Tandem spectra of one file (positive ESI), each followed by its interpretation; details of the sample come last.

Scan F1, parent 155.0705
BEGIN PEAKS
55.018[10] C3H3O+
55.055[7] C4H7+
57.034[7] C3H5O+ (loss of C5H6O2)
67.055[61] C5H7+ (loss of C3H4O3)
69.070[6] C5H9+ (loss of C3H2O3)
71.050[18] C4H7O+ (loss of C4H4O2)
79.055[12] C6H7+ (loss of C2H4O3)
81.070[100] C6H9+ (loss of C2H2O3)
83.049[24] C5H7O+ (loss of C3H4O2)
85.029[18] C4H5O2+ (loss of C4H6O)
85.065[19] C5H9O+ (loss of C3H2O2)
91.054[11] C7H7+ (loss of CH2O2 + H2O)
93.070[17] C7H9+ (loss of CH2O3)
95.049[73] C6H7O+ (loss of C2H4O2)
95.086[34]
97.065[57] C6H9O+ (loss of C2H2O2)
99.044[41] C5H7O2+ (loss of C3H4O)
109.065[68] C7H9O+ (loss of CH2O2)
109.101[21]
111.044[75] C6H7O2+ (loss of C2H4O)
111.080[11] C7H11O+ (loss of CO2)
119.049[5]
123.044[9] C7H7O2+ (loss of CH4O)
127.076[24] C7H11O2+ (loss of CO)
137.060[23] C8H9O2+ (loss of H2O)
137.096[16]
140.047[15]
155.070[21] precursor
END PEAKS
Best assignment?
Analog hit: 2-(hydroxymethyl)benzoic acid | O=C(O)c1ccccc1CO | [M+H]+ | delta +2.0157 | +H2. So [M+H]+ of C8H10O3. Probably two more hydrogens (a reduced form); the site is not known. The scaffold is a hypothesis. tR 1.1 min.

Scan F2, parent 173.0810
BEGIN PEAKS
55.019[3]
55.055[3]
67.055[5] C5H7+
69.070[3]
71.050[4] C4H7O+
79.055[6] C6H7+ (loss of C2H6O4)
81.070[51] C6H9+ (loss of C2H4O4)
83.050[5] C5H7O+ (loss of C3H6O3)
85.029[4]
85.065[9] C5H9O+ (loss of C3H4O3)
91.055[4] C7H7+ (loss of CH6O4)
93.070[7] C7H9+ (loss of CH4O4)
95.049[7] C6H7O+ (loss of C2H6O3)
95.086[11] C7H11+ (loss of CH2O4)
97.065[21] C6H9O+ (loss of C2H4O3)
99.044[14] C5H7O2+ (loss of C3H6O2)
99.081[3]
109.065[78] C7H9O+ (loss of CH2O2 + H2O)
109.102[4]
111.044[24] C6H7O2+ (loss of C2H6O2)
113.060[3]
119.050[3]
127.076[34] C7H11O2+ (loss of CH2O2)
137.060[100] C8H9O2+ (loss of 2 H2O)
137.097[4]
155.071[18] C8H11O3+ (loss of H2O)
155.107[26]
173.081[10] precursor
END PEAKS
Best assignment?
Ion formula C8H13O4+; adduct and structure open. (p = 1.00). tR 1.2 min.

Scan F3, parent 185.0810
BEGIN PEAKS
55.018[5]
69.070[4] C5H9+
79.055[9] C6H7+
81.070[6] C6H9+
85.029[5] C4H5O2+
85.065[21]
93.070[10] C7H9+ (loss of C2H4O4)
95.049[4] C6H7O+ (loss of C3H6O3)
95.086[7] C7H11+ (loss of C2H2O4)
97.065[13] C6H9O+ (loss of C3H4O3)
107.049[4] C7H7O+ (loss of C2H6O3)
107.086[11]
109.065[16] C7H9O+ (loss of C2H4O3)
111.081[21] C7H11O+ (loss of C2H2O3)
121.065[26] C8H9O+ (loss of CH2O2 + H2O)
121.102[6]
123.081[6] C8H11O+ (loss of CH2O3)
124.076[5]
125.060[100] C7H9O2+ (loss of C2H4O2)
125.096[9]
131.086[5]
139.076[24] C8H11O2+ (loss of CH2O2)
139.112[4]
149.060[15] C9H9O2+ (loss of 2 H2O)
149.096[7]
167.071[13] C9H11O3+ (loss of H2O)
167.107[14]
185.082[4] precursor
END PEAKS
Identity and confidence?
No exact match. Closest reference: Hydroxyphenyllactic acid, O=C(O)C(O)Cc1ccc(O)cc1 ([M+H]+ 183.0652), shifted by +2.0157 (+H2). Ion C9H13O4+, neutral C9H12O4. Treat the relationship as a lead only. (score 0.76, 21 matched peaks). tR 0.9 min.

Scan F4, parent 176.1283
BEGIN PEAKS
70.065[7]
78.035[4]
78.040[4]
79.054[3]
81.070[19] C6H9+ (loss of C2H9NO3)
85.029[4] C4H5O2+ (loss of C4H13NO)
95.086[20] C7H11+ (loss of CH7NO3)
97.065[17] C6H9O+ (loss of C2H9NO2)
99.081[2]
113.071[7]
120.947[3]
123.081[33] C8H11O+ (loss of 2 H2O + NH3)
125.003[4]
126.092[3]
141.091[100] C8H13O2+ (loss of H2O + NH3)
159.076[10]
END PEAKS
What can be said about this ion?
Likely formula C8H14O3 ([M+NH4]+, ion C8H18NO3+). (p = 0.92). tR 1.2 min.

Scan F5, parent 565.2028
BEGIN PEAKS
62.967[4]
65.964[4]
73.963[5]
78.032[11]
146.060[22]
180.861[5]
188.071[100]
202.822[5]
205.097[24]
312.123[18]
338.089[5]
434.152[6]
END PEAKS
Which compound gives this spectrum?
No confident match or formula. tR 1.0 min.

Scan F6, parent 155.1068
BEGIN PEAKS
65.039[14] C5H5+ (loss of C4H10O2)
67.055[44] C5H7+ (loss of C4H8O2)
69.034[14] C4H5O+ (loss of C5H10O)
69.070[12] C5H9+ (loss of C4H6O2)
71.049[29] C4H7O+ (loss of C5H8O)
79.055[16] C6H7+ (loss of C3H8O2)
81.070[70] C6H9+ (loss of C3H6O2)
83.049[11] C5H7O+ (loss of C4H8O)
85.065[34] C5H9O+ (loss of C4H6O)
91.054[12] C7H7+ (loss of C2H8O2)
93.070[35] C7H9+ (loss of C2H6O2)
95.049[100] C6H7O+ (loss of C3H8O)
95.086[66] C7H11+ (loss of C2H4O2)
97.065[88] C6H9O+ (loss of C3H6O)
99.044[57] C5H7O2+ (loss of C4H8)
109.065[86] C7H9O+ (loss of C2H6O)
109.101[48] C8H13+ (loss of CH2O2)
111.044[63] C6H7O2+ (loss of C3H8)
111.081[36] C7H11O+ (loss of C2H4O)
113.096[11] C7H13O+ (loss of C2H2O)
119.049[10]
123.044[11]
127.075[60] C7H11O2+ (loss of C2H4)
137.023[27]
137.060[20]
137.096[28] C9H13O+ (loss of H2O)
140.047[28]
155.107[98] precursor
END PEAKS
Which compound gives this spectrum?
Likely formula C9H14O2 ([M+H]+, ion C9H15O2+). (p = 0.87). tR 0.8 min.

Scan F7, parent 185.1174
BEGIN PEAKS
55.019[16] C3H3O+
71.050[16] C4H7O+
79.055[29] C6H7+
81.070[21] C6H9+
85.029[15] C4H5O2+
85.065[89] C5H9O+
93.070[41] C7H9+ (loss of C3H8O3)
95.050[18] C6H7O+ (loss of C4H10O2)
95.086[31] C7H11+ (loss of C3H6O3)
97.065[34] C6H9O+ (loss of C4H8O2)
107.049[18] C7H7O+ (loss of C3H10O2)
107.086[65] C8H11+ (loss of C2H6O3)
109.065[89] C7H9O+ (loss of C3H8O2)
111.045[14] C6H7O2+ (loss of C4H10O)
111.081[38] C7H11O+ (loss of C3H6O2)
121.065[65] C8H9O+ (loss of C2H8O2)
121.101[30] C9H13+ (loss of CH2O2 + H2O)
123.081[21] C8H11O+ (loss of C2H6O2)
125.060[100] C7H9O2+ (loss of C3H8O)
125.096[49] C8H13O+ (loss of C2H4O2)
131.086[17] C10H11+ (loss of 3 H2O)
139.076[42] C8H11O2+ (loss of C2H6O)
139.113[19] C9H15O+ (loss of CH2O2)
149.060[53]
149.096[35] C10H13O+ (loss of 2 H2O)
153.055[15]
167.071[41]
167.107[74] C10H15O2+ (loss of H2O)
END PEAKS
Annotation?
Ion formula C10H17O3+; adduct and structure open. (p = 0.98). tR 1.0 min.

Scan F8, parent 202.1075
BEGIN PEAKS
78.027[13]
86.060[14]
99.044[13] C5H7O2+
111.044[5] C6H7O2+ (loss of C3H9NO2)
111.965[5]
113.060[13] C6H9O2+ (loss of C3H7NO2)
121.065[13] C8H9O+ (loss of CH7NO3)
125.060[100] C7H9O2+ (loss of C2H7NO2)
139.075[22] C8H11O2+ (loss of CH5NO2)
149.059[25] C9H9O2+ (loss of 2 H2O + NH3)
167.071[63] C9H11O3+ (loss of H2O + NH3)
185.081[79] C9H13O4+ (loss of NH3)
202.109[6] precursor
END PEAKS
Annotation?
Ion formula C9H16NO4+; adduct and structure open. (p = 1.00). tR 0.8 min.

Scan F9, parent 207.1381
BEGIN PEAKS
61.055[5]
69.034[8] C4H5O+
81.070[11] C6H9+
93.070[8] C7H9+
95.049[9] C6H7O+
97.065[10] C6H9O+
99.044[8] C5H7O2+
105.070[8] C8H9+
107.086[19] C8H11+
109.065[17] C7H9O+ (loss of C6H10O)
119.085[7] C9H11+ (loss of C4H8O2)
119.117[6]
121.064[8] C8H9O+ (loss of C5H10O)
121.102[6] C9H13+ (loss of C4H6O2)
123.080[14] C8H11O+ (loss of C5H8O)
125.060[9] C7H9O2+ (loss of C6H10)
125.990[6]
133.102[7] C10H13+ (loss of C3H6O2)
147.080[6] C10H11O+ (loss of C3H8O)
149.096[100] C10H13O+ (loss of C3H6O)
161.097[12] C11H13O+ (loss of C2H6O)
161.133[11] C12H17+ (loss of CH2O2)
165.128[14] C11H17O+ (loss of C2H2O)
189.128[14] C13H17O+ (loss of H2O)
207.139[42] precursor
END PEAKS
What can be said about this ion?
Ion formula C13H19O2+; adduct and structure open. (p = 1.00). tR 1.2 min.

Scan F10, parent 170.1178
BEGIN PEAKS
56.050[15] C3H6N+
56.965[6]
78.036[16]
79.055[13] C6H7+ (loss of C3H9NO2)
81.070[14] C6H9+ (loss of C3H7NO2)
84.045[34] C4H6NO+ (loss of C5H10O)
87.044[36] C4H7O2+ (loss of C5H9N)
93.070[67] C7H9+ (loss of C2H7NO2)
96.081[13] C6H10N+ (loss of C3H6O2)
107.080[7]
107.085[32] C8H11+ (loss of CH5NO2)
109.065[9] C7H9O+ (loss of C2H7NO)
110.069[20]
111.080[9] C7H11O+ (loss of C2H5NO)
117.071[7] C9H9+ (loss of 2 H2O + NH3)
123.080[8] C8H11O+ (loss of CH5NO)
124.076[100] C7H10NO+ (loss of C2H6O)
124.084[14]
124.112[7] C8H14N+ (loss of CH2O2)
134.068[9]
134.097[8] C9H12N+ (loss of 2 H2O)
135.080[45] C9H11O+ (loss of H2O + NH3)
137.018[8]
146.023[8]
152.071[12]
152.107[98] C9H14NO+ (loss of H2O)
153.091[8] C9H13O2+ (loss of NH3)
170.118[72] precursor
END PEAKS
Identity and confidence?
Ion formula C9H16NO2+; adduct and structure open. (p = 1.00). tR 1.1 min.

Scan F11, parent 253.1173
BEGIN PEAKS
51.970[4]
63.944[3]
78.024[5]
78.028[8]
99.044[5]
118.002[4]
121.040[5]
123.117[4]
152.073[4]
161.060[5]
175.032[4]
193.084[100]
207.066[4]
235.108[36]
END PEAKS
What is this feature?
No annotation. tR 1.1 min.

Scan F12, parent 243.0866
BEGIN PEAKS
61.029[7] C2H5O2+
91.054[5] C7H7+
95.049[12] C6H7O+
99.044[4] C5H7O2+
107.049[4]
109.065[10] C7H9O+
123.044[13] C7H7O2+
123.081[5] C8H11O+
133.029[11] C8H5O2+
137.060[16] C8H9O2+
140.047[63] C7H8O3+•
147.044[4]
149.096[6]
153.091[4] C9H13O2+ (loss of C2H2O4)
155.070[100] C8H11O3+ (loss of C3H4O3)
165.055[19] C9H9O3+ (loss of C2H6O3)
165.091[4]
179.070[10] C10H11O3+ (loss of CH2O2 + H2O)
180.042[10] C9H8O4+•
181.050[57] C9H9O4+ (loss of C2H6O2)
183.066[4]
183.102[5]
193.050[23] C10H9O4+ (loss of CH6O2)
195.065[13] C10H11O4+ (loss of CH4O2)
197.081[7] C10H13O4+ (loss of CH2O2)
207.065[26] C11H11O4+ (loss of 2 H2O)
225.076[15] C11H13O5+ (loss of H2O)
243.087[10] precursor
END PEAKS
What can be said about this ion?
Likely formula C11H14O6 ([M+H]+, ion C11H15O6+). (p = 0.99). tR 1.2 min.
Possible structures for C11H14O6 [M+H]+ (probability): 2,3-dihydroxy-1-(4-hydroxy-3,5-dimethoxyphenyl)propan-1-one, COc1cc(C(=O)C(O)CO)cc(OC)c1O (48%); methyl 2-hydroxy-2-(4-hydroxy-3,5-dimethoxyphenyl)acetate, COC(=O)C(O)c1cc(OC)c(O)c(OC)c1 (4%); something else (48%)

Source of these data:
Sample origin: Homo sapiens
Instrument: Q Exactive
Run details: material: skin swab
Project: Pharm vs Control Skin study
